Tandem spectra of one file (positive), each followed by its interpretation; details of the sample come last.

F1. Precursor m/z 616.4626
89.0606 3
99.0810 6 C6H11O+
101.0966 6 C6H13O+
115.0756 18 C6H11O2+
117.0913 100 C6H13O2+
133.0858 3
175.1330 46 C9H19O3+
233.1748 18 C12H25O4+
291.2170 2
599.4377 2
Assignment: PPG (10), CC(O)COC(C)COC(C)COC(C)COC(C)COC(C)COC(C)COC(C)COC(C)COC(C)CO or a close isomer (C30H62O11, [M+NH4]+). It comes off at 9.0 min.
Chance of each structure for C30H62O11 [M+NH4]+: PPG (10), CC(O)COC(C)COC(C)COC(C)COC(C)COC(C)COC(C)COC(C)COC(C)COC(C)CO: 0.48 | CC(O)COC(C)COC(C)COC(C)COC(C)COCC(C)OCC(C)OCC(C)OCC(C)OCC(C)O: 0.10 | other: 0.42

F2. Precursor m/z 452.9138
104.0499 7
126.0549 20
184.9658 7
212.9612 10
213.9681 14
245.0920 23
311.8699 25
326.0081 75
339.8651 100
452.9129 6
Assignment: No confident match or formula. It comes off at 9.1 min.

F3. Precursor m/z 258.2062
81.0705 11 C6H9+
95.0861 10 C7H11+
107.0859 10 C8H11+
121.1013 8 C9H13+
163.1481 20 C12H19+
173.1329 9 C13H17+
180.1747 23 C12H22N+
181.1587 11 C12H21O+
208.1691 9
226.1801 100 C13H24NO2+
Assignment: The ion is C14H28NO3+. It comes off at 9.1 min.

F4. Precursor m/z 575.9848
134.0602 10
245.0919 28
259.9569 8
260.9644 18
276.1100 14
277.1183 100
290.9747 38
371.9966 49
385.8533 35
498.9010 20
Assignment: Not annotated. It comes off at 9.2 min.

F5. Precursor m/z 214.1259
102.0012 100 C3H4NOS+
214.1261 40 precursor
Assignment: Octhilinone, CCCCCCCCn1sccc1=O; C11H19NOS, [M+H]+. No standard was run. It comes off at 9.3 min.
Chance of each structure for C11H19NOS [M+H]+: Octhilinone, CCCCCCCCn1sccc1=O: 0.93 | 2-octoxy-1,3-thiazole, CCCCCCCCOc1nccs1: 0.03 | other: 0.04

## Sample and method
Source given for the study: environmental samples
Acquired on: Q Exactive
Preparation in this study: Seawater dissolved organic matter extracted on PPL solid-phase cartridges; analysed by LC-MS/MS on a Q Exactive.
Setting: coastal survey (MBHUI)
Extract: PPL solid phase extraction
Material: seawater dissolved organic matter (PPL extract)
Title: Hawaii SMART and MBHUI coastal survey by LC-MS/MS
